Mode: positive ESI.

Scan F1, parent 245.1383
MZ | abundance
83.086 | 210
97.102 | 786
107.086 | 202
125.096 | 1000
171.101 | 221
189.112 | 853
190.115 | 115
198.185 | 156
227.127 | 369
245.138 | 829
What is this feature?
Ion formula C12H21O5+; adduct and structure open. (p = 0.99). Retention time: 160 s.
Peaks:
- 245.138 C12H21O5+ precursor
- 227.127 C12H19O4+ loss of H2O
- 189.112 C9H17O4+ loss of C3H4O
- 171.101 C9H15O3+ loss of C3H6O2
- 125.096 C8H13O+
- 107.086 C8H11+
- 97.102 C7H13+
- 83.086 C6H11+

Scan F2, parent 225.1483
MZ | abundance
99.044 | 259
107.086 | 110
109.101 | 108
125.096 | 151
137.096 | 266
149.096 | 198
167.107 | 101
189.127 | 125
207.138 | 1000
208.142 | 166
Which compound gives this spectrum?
C13H21O3+; most likely C13H20O3 as [M+H]+. No structure assigned. (p = 0.90). Retention time: 164 s.
Peaks:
- 207.138 C13H19O2+ loss of H2O
- 189.127 C13H17O+ loss of 2 H2O
- 167.107 C10H15O2+ loss of C3H6O
- 149.096 C10H13O+ loss of C3H8O2
- 137.096 C9H13O+ loss of C4H8O2
- 125.096 C8H13O+
- 109.101 C8H13+
- 107.086 C8H11+
- 99.044 C5H7O2+

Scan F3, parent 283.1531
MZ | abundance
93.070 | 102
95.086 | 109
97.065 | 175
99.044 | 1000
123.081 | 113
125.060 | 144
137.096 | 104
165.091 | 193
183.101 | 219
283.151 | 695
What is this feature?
Unassigned. Retention time: 164 s.

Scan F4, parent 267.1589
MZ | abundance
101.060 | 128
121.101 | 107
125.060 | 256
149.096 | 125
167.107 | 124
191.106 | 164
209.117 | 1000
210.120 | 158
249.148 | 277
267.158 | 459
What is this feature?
Ion formula C15H23O4+; adduct and structure open. (p = 1.00). Retention time: 165 s.
Peaks:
- 267.158 C15H23O4+ precursor
- 249.148 C15H21O3+ loss of H2O
- 209.117 C12H17O3+ loss of C3H6O
- 191.106 C12H15O2+ loss of C3H8O2
- 167.107 C10H15O2+
- 149.096 C10H13O+
- 125.060 C7H9O2+
- 121.101 C9H13+
- 101.060 C5H9O2+

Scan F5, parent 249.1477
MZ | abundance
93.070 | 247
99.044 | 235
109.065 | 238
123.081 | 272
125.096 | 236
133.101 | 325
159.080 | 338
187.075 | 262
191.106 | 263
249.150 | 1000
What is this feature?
Unassigned. Retention time: 166 s.

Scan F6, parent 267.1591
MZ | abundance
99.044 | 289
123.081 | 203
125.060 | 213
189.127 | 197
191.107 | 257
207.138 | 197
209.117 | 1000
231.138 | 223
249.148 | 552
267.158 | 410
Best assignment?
Ion formula C15H23O4+; adduct and structure open. (p = 1.00). Retention time: 170 s.
Peaks:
- 267.158 C15H23O4+ precursor
- 249.148 C15H21O3+ loss of H2O
- 231.138 C15H19O2+ loss of 2 H2O
- 209.117 C12H17O3+ loss of C3H6O
- 207.138 C13H19O2+ loss of C2H4O2
- 191.107 C12H15O2+ loss of C3H8O2
- 189.127 C13H17O+ loss of C2H6O3
- 125.060 C7H9O2+
- 99.044 C5H7O2+

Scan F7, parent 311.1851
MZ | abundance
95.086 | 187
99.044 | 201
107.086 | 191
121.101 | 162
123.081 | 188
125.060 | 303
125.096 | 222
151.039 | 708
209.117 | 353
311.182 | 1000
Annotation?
Not annotated. Retention time: 171 s.

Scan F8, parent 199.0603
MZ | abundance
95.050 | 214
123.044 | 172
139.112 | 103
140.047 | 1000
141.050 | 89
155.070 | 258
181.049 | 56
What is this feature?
Level 2: Syringic acid | C9H10O5 | [M+H]+ | COc1cc(C(=O)O)cc(OC)c1O. Retention time: 175 s.
Peaks:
- 181.049 C9H9O4+ loss of H2O
- 155.070 C8H11O3+ loss of CO2
- 140.047 C7H8O3+•
- 123.044 C7H7O2+ loss of C2H4O3
- 95.050 C6H7O+

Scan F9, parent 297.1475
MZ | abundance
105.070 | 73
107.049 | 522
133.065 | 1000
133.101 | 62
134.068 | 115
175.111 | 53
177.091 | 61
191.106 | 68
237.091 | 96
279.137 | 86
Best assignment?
Ion formula C19H21O3+; adduct and structure open. (p = 1.00). Retention time: 177 s.
Peaks:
- 279.137 C19H19O2+ loss of H2O
- 237.091 C16H13O2+ loss of C3H8O
- 191.106 C12H15O2+
- 177.091 C11H13O2+
- 175.111 C12H15O+
- 133.101 C10H13+
- 133.065 C9H9O+
- 107.049 C7H7O+
- 105.070 C8H9+

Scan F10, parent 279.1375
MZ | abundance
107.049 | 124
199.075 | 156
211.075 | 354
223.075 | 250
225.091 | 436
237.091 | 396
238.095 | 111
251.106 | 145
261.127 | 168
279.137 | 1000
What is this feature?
Ion formula C19H19O2+; adduct and structure open. (p = 1.00). Retention time: 180 s.
Peaks:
- 279.137 C19H19O2+ precursor
- 261.127 C19H17O+ loss of H2O
- 251.106 C17H15O2+ loss of C2H4
- 237.091 C16H13O2+ loss of C3H6
- 225.091 C15H13O2+ loss of C4H6
- 223.075 C15H11O2+ loss of C4H8
- 211.075 C14H11O2+ loss of C5H8
- 199.075 C13H11O2+ loss of C6H8
- 107.049 C7H7O+

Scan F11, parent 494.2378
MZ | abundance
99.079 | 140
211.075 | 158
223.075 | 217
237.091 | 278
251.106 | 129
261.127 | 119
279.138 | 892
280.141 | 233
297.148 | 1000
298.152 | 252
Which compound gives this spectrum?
C25H36NO9+; most likely C25H32O9 as [M+NH4]+. No structure assigned. (p = 1.00). Retention time: 180 s.
Peaks:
- 297.148 C19H21O3+
- 261.127 C19H17O+
- 251.106 C17H15O2+
- 237.091 C16H13O2+
- 223.075 C15H11O2+
- 211.075 C14H11O2+

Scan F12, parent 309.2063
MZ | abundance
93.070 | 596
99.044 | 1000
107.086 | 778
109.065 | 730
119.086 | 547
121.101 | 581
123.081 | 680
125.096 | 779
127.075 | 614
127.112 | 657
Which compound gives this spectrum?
Ion formula C18H29O4+; adduct and structure open. (p = 1.00). Retention time: 181 s.
Peaks:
- 127.112 C8H15O+
- 127.075 C7H11O2+
- 125.096 C8H13O+
- 121.101 C9H13+
- 119.086 C9H11+
- 109.065 C7H9O+
- 107.086 C8H11+
- 99.044 C5H7O2+
- 93.070 C7H9+

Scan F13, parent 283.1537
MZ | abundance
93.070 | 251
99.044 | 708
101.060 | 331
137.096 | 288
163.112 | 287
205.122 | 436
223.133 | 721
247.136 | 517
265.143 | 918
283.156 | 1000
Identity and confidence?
Not annotated. Retention time: 182 s.

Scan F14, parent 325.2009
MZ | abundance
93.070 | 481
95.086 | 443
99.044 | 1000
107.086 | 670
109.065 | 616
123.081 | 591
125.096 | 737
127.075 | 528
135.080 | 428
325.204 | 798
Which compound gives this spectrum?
Not annotated. Retention time: 185 s.

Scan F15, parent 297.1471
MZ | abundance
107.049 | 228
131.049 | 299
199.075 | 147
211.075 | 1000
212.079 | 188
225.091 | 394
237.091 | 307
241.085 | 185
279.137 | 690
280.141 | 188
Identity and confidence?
C19H21O3+; most likely C19H20O3 as [M+H]+. No structure assigned. (p = 0.98). Retention time: 188 s.
Peaks:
- 279.137 C19H19O2+ loss of H2O
- 241.085 C15H13O3+ loss of C4H8
- 237.091 C16H13O2+ loss of C3H8O
- 225.091 C15H13O2+ loss of C4H8O
- 211.075 C14H11O2+ loss of C5H10O
- 199.075 C13H11O2+ loss of C6H10O
- 131.049 C9H7O+
- 107.049 C7H7O+
Chance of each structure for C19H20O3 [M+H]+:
- Acerogenin L, O=C1CCCCc2ccc(cc2)Oc2cc(ccc2O)CC1 (6%)
- Oc1ccc2cc1Oc1ccc(cc1)CCC(O)CCC=C2 (in silico) (4%)
- none of these (90%)

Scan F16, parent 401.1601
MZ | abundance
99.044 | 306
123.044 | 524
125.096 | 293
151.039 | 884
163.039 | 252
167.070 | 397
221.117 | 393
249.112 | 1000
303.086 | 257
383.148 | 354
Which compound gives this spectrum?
Level 4: C22H25O7+. Retention time: 191 s.
Peaks:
- 383.148 C22H23O6+ loss of H2O
- 303.086 C16H15O6+ loss of C6H10O
- 249.112 C14H17O4+
- 221.117 C13H17O3+
- 167.070 C9H11O3+
- 163.039 C9H7O3+
- 151.039 C8H7O3+
- 125.096 C8H13O+
- 123.044 C7H7O2+
- 99.044 C5H7O2+

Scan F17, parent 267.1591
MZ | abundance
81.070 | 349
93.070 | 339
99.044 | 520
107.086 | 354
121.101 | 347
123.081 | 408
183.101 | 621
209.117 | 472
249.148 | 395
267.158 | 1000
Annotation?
Ion formula C15H23O4+; adduct and structure open. (p = 0.99). Retention time: 192 s.
Peaks:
- 267.158 C15H23O4+ precursor
- 249.148 C15H21O3+ loss of H2O
- 209.117 C12H17O3+ loss of C3H6O
- 183.101 C10H15O3+ loss of C5H8O
- 121.101 C9H13+
- 107.086 C8H11+
- 99.044 C5H7O2+
- 93.070 C7H9+
- 81.070 C6H9+

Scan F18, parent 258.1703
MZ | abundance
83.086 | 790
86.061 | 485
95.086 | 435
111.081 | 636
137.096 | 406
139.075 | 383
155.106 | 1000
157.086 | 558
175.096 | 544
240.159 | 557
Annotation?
Ion formula probably C13H24NO4+. (p = 0.77). Retention time: 193 s.
Peaks:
- 240.159 C13H22NO3+ loss of H2O
- 175.096 C8H15O4+ loss of C5H9N
- 157.086 C8H13O3+
- 155.106 C9H15O2+
- 139.075 C8H11O2+
- 137.096 C9H13O+
- 111.081 C7H11O+
- 95.086 C7H11+
- 86.061 C4H8NO+
- 83.086 C6H11+

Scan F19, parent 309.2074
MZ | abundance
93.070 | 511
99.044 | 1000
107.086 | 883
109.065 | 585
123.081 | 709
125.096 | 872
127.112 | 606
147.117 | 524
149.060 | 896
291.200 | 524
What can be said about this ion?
Ion formula C18H29O4+; adduct and structure open. (p = 1.00). Retention time: 193 s.
Peaks:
- 149.060 C9H9O2+
- 147.117 C11H15+
- 127.112 C8H15O+
- 125.096 C8H13O+
- 109.065 C7H9O+
- 107.086 C8H11+
- 99.044 C5H7O2+
- 93.070 C7H9+

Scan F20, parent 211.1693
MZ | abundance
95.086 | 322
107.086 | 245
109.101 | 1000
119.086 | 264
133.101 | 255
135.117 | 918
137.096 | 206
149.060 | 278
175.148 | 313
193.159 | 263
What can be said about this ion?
Ion formula C13H23O2+; adduct and structure open. (p = 1.00). Retention time: 194 s.
Peaks:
- 193.159 C13H21O+ loss of H2O
- 175.148 C13H19+ loss of 2 H2O
- 137.096 C9H13O+ loss of C4H10O
- 135.117 C10H15+ loss of C3H8O2
- 133.101 C10H13+ loss of C3H10O2
- 109.101 C8H13+
- 107.086 C8H11+
- 95.086 C7H11+

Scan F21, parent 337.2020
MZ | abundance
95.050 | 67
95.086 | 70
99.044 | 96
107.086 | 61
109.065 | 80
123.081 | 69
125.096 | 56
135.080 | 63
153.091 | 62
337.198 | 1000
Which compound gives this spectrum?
Unknown. Retention time: 194 s.

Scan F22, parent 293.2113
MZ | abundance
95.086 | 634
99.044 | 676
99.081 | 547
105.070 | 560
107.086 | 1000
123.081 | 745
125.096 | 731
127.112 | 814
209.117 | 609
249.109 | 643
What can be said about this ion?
Ion formula C18H29O3+; adduct and structure open. (p = 1.00). Retention time: 198 s.
Peaks:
- 209.117 C12H17O3+ loss of C6H12
- 127.112 C8H15O+
- 125.096 C8H13O+
- 107.086 C8H11+
- 105.070 C8H9+
- 99.081 C6H11O+
- 99.044 C5H7O2+
- 95.086 C7H11+

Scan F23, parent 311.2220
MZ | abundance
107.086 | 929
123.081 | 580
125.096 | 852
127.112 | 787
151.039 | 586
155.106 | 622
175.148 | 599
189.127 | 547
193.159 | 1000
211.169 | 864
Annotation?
Ion formula C18H31O4+; adduct and structure open. (p = 1.00). Retention time: 199 s.
Peaks:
- 211.169 C13H23O2+
- 193.159 C13H21O+
- 175.148 C13H19+
- 155.106 C9H15O2+
- 151.039 C8H7O3+
- 127.112 C8H15O+
- 125.096 C8H13O+
- 107.086 C8H11+

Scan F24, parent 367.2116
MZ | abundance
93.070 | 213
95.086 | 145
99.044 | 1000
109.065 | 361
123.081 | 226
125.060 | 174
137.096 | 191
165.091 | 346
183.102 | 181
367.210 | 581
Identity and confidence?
Ion formula probably C20H31O6+. (p = 0.67). Retention time: 200 s.
Peaks:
- 367.210 C20H31O6+ precursor
- 183.102 C10H15O3+
- 165.091 C10H13O2+
- 137.096 C9H13O+
- 125.060 C7H9O2+
- 109.065 C7H9O+
- 99.044 C5H7O2+
- 95.086 C7H11+
- 93.070 C7H9+

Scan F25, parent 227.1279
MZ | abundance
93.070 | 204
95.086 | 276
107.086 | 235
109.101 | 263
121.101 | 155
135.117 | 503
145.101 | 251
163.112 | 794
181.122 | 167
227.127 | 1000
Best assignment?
Ion formula C12H19O4+; adduct and structure open. (p = 1.00). Retention time: 203 s.
Peaks:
- 227.127 C12H19O4+ precursor
- 181.122 C11H17O2+ loss of CH2O2
- 163.112 C11H15O+ loss of CH2O2 + H2O
- 145.101 C11H13+ loss of CH6O4
- 135.117 C10H15+ loss of C2H4O4
- 121.101 C9H13+
- 109.101 C8H13+
- 107.086 C8H11+
- 95.086 C7H11+
- 93.070 C7H9+

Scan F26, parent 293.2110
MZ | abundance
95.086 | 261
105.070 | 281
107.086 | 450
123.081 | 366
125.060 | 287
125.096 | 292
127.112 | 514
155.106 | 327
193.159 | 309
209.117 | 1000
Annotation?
Ion formula C18H29O3+; adduct and structure open. (p = 0.99). Retention time: 204 s.
Peaks:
- 209.117 C12H17O3+ loss of C6H12
- 193.159 C13H21O+
- 155.106 C9H15O2+
- 127.112 C8H15O+
- 125.096 C8H13O+
- 125.060 C7H9O2+
- 107.086 C8H11+
- 105.070 C8H9+
- 95.086 C7H11+

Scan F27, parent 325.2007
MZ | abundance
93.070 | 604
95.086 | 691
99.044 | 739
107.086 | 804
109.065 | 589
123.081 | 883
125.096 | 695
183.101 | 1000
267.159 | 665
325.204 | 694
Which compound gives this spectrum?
Unassigned. Retention time: 207 s.

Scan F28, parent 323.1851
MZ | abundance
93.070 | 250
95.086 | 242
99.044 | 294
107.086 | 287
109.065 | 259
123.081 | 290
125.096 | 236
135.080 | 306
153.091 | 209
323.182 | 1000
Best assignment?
Not annotated. Retention time: 208 s.

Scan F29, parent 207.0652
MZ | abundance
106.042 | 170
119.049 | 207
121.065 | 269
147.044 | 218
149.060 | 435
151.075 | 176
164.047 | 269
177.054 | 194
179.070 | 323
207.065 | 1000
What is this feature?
Ion formula C11H11O4+; adduct and structure open. (p = 1.00). Retention time: 210 s.
Peaks:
- 207.065 C11H11O4+ precursor
- 179.070 C10H11O3+ loss of CO
- 177.054 C10H9O3+ loss of CH2O
- 164.047 C9H8O3+•
- 151.075 C9H11O2+ loss of C2O2
- 149.060 C9H9O2+ loss of C2H2O2
- 147.044 C9H7O2+ loss of C2H4O2
- 121.065 C8H9O+ loss of C3H2O3
- 119.049 C8H7O+ loss of C3H4O3
- 106.042 C7H6O+•

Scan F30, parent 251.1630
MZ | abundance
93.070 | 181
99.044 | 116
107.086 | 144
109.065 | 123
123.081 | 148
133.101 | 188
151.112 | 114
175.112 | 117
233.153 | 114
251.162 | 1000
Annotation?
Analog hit: 5-hydroxyculmorin | CC1(C)C(O)CCC2(C)C3C(O)CC2(C)C(O)C31 | [M+H-2H2O]+ | delta +31.9898 | +O2. Ion formula C15H23O3+. The scaffold is a hypothesis. Retention time: 211 s.
Peaks:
- 251.162 C15H23O3+ precursor
- 233.153 C15H21O2+ loss of H2O
- 133.101 C10H13+
- 109.065 C7H9O+
- 107.086 C8H11+
- 99.044 C5H7O2+
- 93.070 C7H9+

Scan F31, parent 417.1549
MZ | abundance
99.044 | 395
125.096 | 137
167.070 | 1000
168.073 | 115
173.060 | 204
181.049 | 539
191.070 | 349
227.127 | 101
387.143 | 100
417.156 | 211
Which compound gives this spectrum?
Ion formula C22H25O8+; adduct and structure open. (p = 0.96). Retention time: 214 s.
Peaks:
- 417.156 C22H25O8+ precursor
- 387.143 C21H23O7+ loss of CH2O
- 227.127 C12H19O4+
- 191.070 C11H11O3+
- 181.049 C9H9O4+
- 173.060 C11H9O2+
- 167.070 C9H11O3+
- 125.096 C8H13O+
- 99.044 C5H7O2+

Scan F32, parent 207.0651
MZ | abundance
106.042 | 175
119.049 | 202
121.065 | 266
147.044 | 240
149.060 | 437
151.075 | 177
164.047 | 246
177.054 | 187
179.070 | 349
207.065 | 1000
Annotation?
Ion formula C11H11O4+; adduct and structure open. (p = 1.00). Retention time: 216 s.
Peaks:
- 207.065 C11H11O4+ precursor
- 179.070 C10H11O3+ loss of CO
- 177.054 C10H9O3+ loss of CH2O
- 164.047 C9H8O3+•
- 151.075 C9H11O2+ loss of C2O2
- 149.060 C9H9O2+ loss of C2H2O2
- 147.044 C9H7O2+ loss of C2H4O2
- 121.065 C8H9O+ loss of C3H2O3
- 119.049 C8H7O+ loss of C3H4O3
- 106.042 C7H6O+•

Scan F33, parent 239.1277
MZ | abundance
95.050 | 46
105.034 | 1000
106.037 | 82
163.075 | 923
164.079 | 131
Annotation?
C13H19O4+; most likely C13H18O4 as [M+H]+. No structure assigned. Likely class: Benzene and substituted derivatives. (p = 0.96). Retention time: 218 s.
Peaks:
- 163.075 C10H11O2+ loss of C3H8O2
- 105.034 C7H5O+
- 95.050 C6H7O+

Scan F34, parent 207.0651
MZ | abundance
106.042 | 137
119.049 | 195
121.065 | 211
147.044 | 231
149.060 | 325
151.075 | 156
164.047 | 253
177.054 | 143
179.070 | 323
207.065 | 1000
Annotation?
Ion formula C11H11O4+; adduct and structure open. (p = 1.00). Retention time: 223 s.
Peaks:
- 207.065 C11H11O4+ precursor
- 179.070 C10H11O3+ loss of CO
- 177.054 C10H9O3+ loss of CH2O
- 164.047 C9H8O3+•
- 151.075 C9H11O2+ loss of C2O2
- 149.060 C9H9O2+ loss of C2H2O2
- 147.044 C9H7O2+ loss of C2H4O2
- 121.065 C8H9O+ loss of C3H2O3
- 119.049 C8H7O+ loss of C3H4O3
- 106.042 C7H6O+•

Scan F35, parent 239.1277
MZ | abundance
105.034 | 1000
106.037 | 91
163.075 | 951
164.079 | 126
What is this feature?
C13H19O4+; most likely C13H18O4 as [M+H]+. No structure assigned. Likely class: Benzene and substituted derivatives. (p = 1.00). Retention time: 224 s.
Peaks:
- 163.075 C10H11O2+ loss of C3H8O2
- 105.034 C7H5O+
Chance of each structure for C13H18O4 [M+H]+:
- 1-(2-hydroxypropoxy)propan-2-yl benzoate, CC(O)COCC(C)OC(=O)c1ccccc1 (19%)
- 1-(1-hydroxypropan-2-yloxy)propan-2-yl benzoate, CC(CO)OCC(C)OC(=O)c1ccccc1 (9%)
- 2-(2-hydroxypropoxy)propyl benzoate, CC(O)COC(C)COC(=O)c1ccccc1 (8%)
- 3-(3-hydroxypropoxy)propyl benzoate, O=C(OCCCOCCCO)c1ccccc1 (6%)
- 2-(1-hydroxypropan-2-yloxy)propyl benzoate, CC(CO)OC(C)COC(=O)c1ccccc1 (4%)
- none of these (54%)

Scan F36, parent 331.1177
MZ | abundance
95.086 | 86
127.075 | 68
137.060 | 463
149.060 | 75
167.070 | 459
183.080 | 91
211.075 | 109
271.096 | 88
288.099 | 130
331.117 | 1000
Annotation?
C18H19O6+; most likely C18H18O6 as [M+H]+. No structure assigned. (p = 0.80). Retention time: 224 s.
Peaks:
- 331.117 C18H19O6+ precursor
- 288.099 C16H16O5+•
- 271.096 C16H15O4+ loss of C2H4O2
- 211.075 C14H11O2+
- 183.080 C13H11O+
- 167.070 C9H11O3+
- 149.060 C9H9O2+
- 137.060 C8H9O2+
- 127.075 C7H11O2+
- 95.086 C7H11+

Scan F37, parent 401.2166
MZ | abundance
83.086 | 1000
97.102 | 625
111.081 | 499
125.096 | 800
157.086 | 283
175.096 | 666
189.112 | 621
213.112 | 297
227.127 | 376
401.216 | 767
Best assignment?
Ion formula probably C20H33O8+. (p = 0.70). Retention time: 226 s.
Peaks:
- 401.216 C20H33O8+ precursor
- 227.127 C12H19O4+
- 213.112 C11H17O4+
- 189.112 C9H17O4+
- 175.096 C8H15O4+
- 157.086 C8H13O3+
- 125.096 C8H13O+
- 111.081 C7H11O+
- 97.102 C7H13+
- 83.086 C6H11+

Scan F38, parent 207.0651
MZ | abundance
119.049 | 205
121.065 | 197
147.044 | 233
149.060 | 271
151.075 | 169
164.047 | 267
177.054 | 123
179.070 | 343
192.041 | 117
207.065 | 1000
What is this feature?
Ion formula C11H11O4+; adduct and structure open. (p = 1.00). Retention time: 228 s.
Peaks:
- 207.065 C11H11O4+ precursor
- 192.041 C10H8O4+•
- 179.070 C10H11O3+ loss of CO
- 177.054 C10H9O3+ loss of CH2O
- 164.047 C9H8O3+•
- 151.075 C9H11O2+ loss of C2O2
- 149.060 C9H9O2+ loss of C2H2O2
- 147.044 C9H7O2+ loss of C2H4O2
- 121.065 C8H9O+ loss of C3H2O3
- 119.049 C8H7O+ loss of C3H4O3

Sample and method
Listed for the study as a whole: Homo sapiens, environmental samples
Acquired on: Orbitrap (Q-Exactive)
Study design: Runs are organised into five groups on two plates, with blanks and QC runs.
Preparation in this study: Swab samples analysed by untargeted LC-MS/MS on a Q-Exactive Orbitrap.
Sample metadata: material: swab
Accession: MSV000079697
